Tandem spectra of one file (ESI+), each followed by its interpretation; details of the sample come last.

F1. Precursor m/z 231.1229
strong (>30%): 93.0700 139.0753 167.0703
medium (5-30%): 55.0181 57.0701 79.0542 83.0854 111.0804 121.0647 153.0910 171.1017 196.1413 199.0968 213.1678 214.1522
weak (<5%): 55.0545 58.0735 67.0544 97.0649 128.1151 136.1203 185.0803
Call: Ion C11H19O5+, likely [M+H]+ of C11H18O5; structure open. Confidence 0.95. Elutes at 177 s.
Candidates for C11H18O5 [M+H]+, with the chance of each: 17% dimethyl 4-oxononanedioate, COC(=O)CCCCC(=O)CCC(=O)OC | 83% other
Peak formulas, by exact mass: 55.0181 C3H3O+ (C8H16O4 lost) | 55.0545 C4H7+ (C7H12O5 lost) | 57.0701 C4H9+ (C7H10O5 lost) | 67.0544 C5H7+ (C6H12O5 lost) | 79.0542 C6H7+ (C5H12O5 lost) | 83.0854 C6H11+ (C5H8O5 lost) | 93.0700 C7H9+ (C4H10O5 lost) | 111.0804 C7H11O+ (C4H8O4 lost) | 121.0647 C8H9O+ (C3H10O4 lost) | 139.0753 C8H11O2+ (C3H8O3 lost) | 153.0910 C9H13O2+ (C2H6O3 lost) | 167.0703 C9H11O3+ (C2H8O2 lost) | 171.1017 C9H15O3+ (C2H4O2 lost) | 199.0968 C10H15O4+ (CH4O lost)

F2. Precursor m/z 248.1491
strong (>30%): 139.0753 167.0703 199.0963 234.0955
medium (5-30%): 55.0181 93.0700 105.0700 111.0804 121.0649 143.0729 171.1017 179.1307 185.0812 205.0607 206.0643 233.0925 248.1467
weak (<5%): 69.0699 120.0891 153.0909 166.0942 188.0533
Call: Ion C11H22NO5+, likely [M+NH4]+ of C11H18O5; structure open. Confidence 0.99. Elutes at 178 s.
Peak formulas, by exact mass: 55.0181 C3H3O+ (C8H19NO4 lost) | 93.0700 C7H9+ (C4H13NO5 lost) | 105.0700 C8H9+ (C3H13NO5 lost) | 111.0804 C7H11O+ (C4H11NO4 lost) | 121.0649 C8H9O+ (C3H13NO4 lost) | 139.0753 C8H11O2+ (C3H11NO3 lost) | 153.0909 C9H13O2+ (C2H9NO3 lost) | 167.0703 C9H11O3+ (C2H11NO2 lost) | 171.1017 C9H15O3+ (C2H7NO2 lost) | 185.0812 C9H13O4+ (C2H9NO lost) | 199.0963 C10H15O4+ (CH7NO lost) | 248.1467 C11H22NO5+ precursor

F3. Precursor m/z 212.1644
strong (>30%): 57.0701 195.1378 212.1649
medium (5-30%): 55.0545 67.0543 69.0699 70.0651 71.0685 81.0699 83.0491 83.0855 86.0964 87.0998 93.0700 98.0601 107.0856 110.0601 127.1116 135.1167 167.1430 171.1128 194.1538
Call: Composition C12H22NO2+; not identified further. Confidence 0.99. Elutes at 179 s.
Peak formulas, by exact mass: 55.0545 C4H7+ (C8H15NO2 lost) | 57.0701 C4H9+ (C8H13NO2 lost) | 67.0543 C5H7+ (C7H15NO2 lost) | 69.0699 C5H9+ (C7H13NO2 lost) | 70.0651 C4H8N+ (C8H14O2 lost) | 81.0699 C6H9+ (C6H13NO2 lost) | 83.0491 C5H7O+ (C7H15NO lost) | 83.0855 C6H11+ (C6H11NO2 lost) | 86.0964 C5H12N+ (C7H10O2 lost) | 93.0700 C7H9+ (C5H13NO2 lost) | 98.0601 C5H8NO+ (C7H14O lost) | 107.0856 C8H11+ (C4H11NO2 lost) | 110.0601 C6H8NO+ (C6H14O lost) | 127.1116 C8H15O+ (C4H7NO lost) | 135.1167 C10H15+ (C2H7NO2 lost) | 167.1430 C11H19O+ (CH3NO lost) | 194.1538 C12H20NO+ (H2O lost) | 195.1378 C12H19O2+ (NH3 lost) | 212.1649 C12H22NO2+ precursor

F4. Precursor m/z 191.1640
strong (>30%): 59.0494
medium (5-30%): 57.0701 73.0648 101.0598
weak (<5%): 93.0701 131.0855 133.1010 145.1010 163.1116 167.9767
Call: Ion C10H23O3+, likely [M+H]+ of C10H22O3; structure open. Confidence 0.94. Elutes at 180 s.
Candidates for C10H22O3 [M+H]+, with the chance of each: 24% 1-(1-butoxypropan-2-yloxy)propan-2-ol, CCCCOCC(C)OCC(C)O | 5% 2-(2-butoxypropoxy)propan-1-ol, CCCCOC(C)COC(C)CO | 3% 3-(3-butoxypropoxy)propan-1-ol, CCCCOCCCOCCCO (in silico) | 68% other
Peak formulas, by exact mass: 57.0701 C4H9+ (C6H14O3 lost) | 59.0494 C3H7O+ (C7H16O2 lost) | 73.0648 C4H9O+ (C6H14O2 lost) | 101.0598 C5H9O2+ (C5H14O lost)

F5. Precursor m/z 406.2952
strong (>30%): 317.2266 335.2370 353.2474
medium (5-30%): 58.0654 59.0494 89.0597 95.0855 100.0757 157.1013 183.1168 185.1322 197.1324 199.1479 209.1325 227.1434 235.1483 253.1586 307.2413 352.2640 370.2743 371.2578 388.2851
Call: Composition C24H40NO4+; not identified further. Confidence 0.99. Elutes at 180 s.
Peak formulas, by exact mass: 58.0654 C3H8N+ | 59.0494 C3H7O+ | 95.0855 C7H11+ | 100.0757 C5H10NO+ | 157.1013 C12H13+ | 183.1168 C14H15+ | 185.1322 C14H17+ | 197.1324 C15H17+ | 199.1479 C15H19+ | 209.1325 C16H17+ (C8H23NO4 lost) | 307.2413 C23H31+ (CH9NO4 lost) | 317.2266 C24H29+ (H11NO4 lost) | 335.2370 C24H31O+ (H9NO3 lost) | 352.2640 C24H34NO+ (3 H2O lost) | 353.2474 C24H33O2+ (2 H2O + NH3 lost) | 370.2743 C24H36NO2+ (2 H2O lost) | 371.2578 C24H35O3+ (H2O + NH3 lost) | 388.2851 C24H38NO3+ (H2O lost)

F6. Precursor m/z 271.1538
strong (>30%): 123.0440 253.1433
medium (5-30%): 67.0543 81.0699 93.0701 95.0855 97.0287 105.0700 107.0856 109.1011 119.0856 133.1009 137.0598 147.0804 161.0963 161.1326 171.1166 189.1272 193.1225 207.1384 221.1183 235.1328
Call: Composition C14H23O5+; not identified further. Confidence 1.00. Elutes at 182 s.
Peak formulas, by exact mass: 67.0543 C5H7+ | 81.0699 C6H9+ (C8H14O5 lost) | 93.0701 C7H9+ (C7H14O5 lost) | 95.0855 C7H11+ (C7H12O5 lost) | 97.0287 C5H5O2+ (C9H18O3 lost) | 105.0700 C8H9+ (C6H14O5 lost) | 107.0856 C8H11+ (C6H12O5 lost) | 109.1011 C8H13+ (C6H10O5 lost) | 119.0856 C9H11+ (C5H12O5 lost) | 123.0440 C7H7O2+ (C7H16O3 lost) | 133.1009 C10H13+ (C4H10O5 lost) | 137.0598 C8H9O2+ (C6H14O3 lost) | 147.0804 C10H11O+ (C4H12O4 lost) | 161.0963 C11H13O+ (C3H10O4 lost) | 161.1326 C12H17+ (C2H6O5 lost) | 171.1166 C13H15+ (CH8O5 lost) | 189.1272 C13H17O+ (CH6O4 lost) | 193.1225 C12H17O2+ (C2H6O3 lost) | 207.1384 C13H19O2+ (CH2O2 + H2O lost) | 221.1183 C13H17O3+ (CH6O2 lost) | 235.1328 C14H19O3+ (2 H2O lost) | 253.1433 C14H21O4+ (H2O lost)

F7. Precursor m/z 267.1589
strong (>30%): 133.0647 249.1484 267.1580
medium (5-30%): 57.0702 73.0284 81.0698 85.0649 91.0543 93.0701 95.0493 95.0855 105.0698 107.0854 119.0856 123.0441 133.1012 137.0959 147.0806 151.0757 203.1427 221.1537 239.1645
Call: Composition C15H23O4+; not identified further. Confidence 0.99. Elutes at 182 s.
Peak formulas, by exact mass: 57.0702 C4H9+ | 73.0284 C3H5O2+ (C12H18O2 lost) | 81.0698 C6H9+ (C9H14O4 lost) | 85.0649 C5H9O+ (C10H14O3 lost) | 91.0543 C7H7+ (C8H16O4 lost) | 93.0701 C7H9+ (C8H14O4 lost) | 95.0493 C6H7O+ (C9H16O3 lost) | 95.0855 C7H11+ (C8H12O4 lost) | 105.0698 C8H9+ (C7H14O4 lost) | 107.0854 C8H11+ (C7H12O4 lost) | 119.0856 C9H11+ (C6H12O4 lost) | 123.0441 C7H7O2+ (C8H16O2 lost) | 133.0647 C9H9O+ (C6H14O3 lost) | 133.1012 C10H13+ (C5H10O4 lost) | 137.0959 C9H13O+ (C6H10O3 lost) | 147.0806 C10H11O+ (C5H12O3 lost) | 151.0757 C9H11O2+ (C6H12O2 lost) | 203.1427 C14H19O+ (CH2O2 + H2O lost) | 221.1537 C14H21O2+ (CH2O2 lost) | 239.1645 C14H23O3+ (CO lost) | 249.1484 C15H21O3+ (H2O lost) | 267.1580 C15H23O4+ precursor

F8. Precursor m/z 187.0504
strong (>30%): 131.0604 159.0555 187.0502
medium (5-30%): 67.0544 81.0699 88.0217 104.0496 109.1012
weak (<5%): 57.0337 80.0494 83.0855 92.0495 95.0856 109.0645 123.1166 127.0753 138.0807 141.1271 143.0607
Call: Composition C10H7N2O2+; not identified further. Possibly formed in the source. Confidence 0.92. Elutes at 183 s.
Peak formulas, by exact mass: 104.0496 C7H6N+ (C3HNO2 lost) | 131.0604 C8H7N2+ (C2O2 lost) | 143.0607 C9H7N2+ (CO2 lost) | 159.0555 C9H7N2O+ (CO lost) | 187.0502 C10H7N2O2+ precursor

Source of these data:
Organism: Labrenzia alba
Instrument: Q Exactive Plus
Preparation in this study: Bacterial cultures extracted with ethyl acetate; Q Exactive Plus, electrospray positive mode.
Method: Q Exactive Plus, positive ESI
Extract: ethyl acetate
Material: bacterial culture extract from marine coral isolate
Data set: 18 Bacterial Strains 03092020
Repository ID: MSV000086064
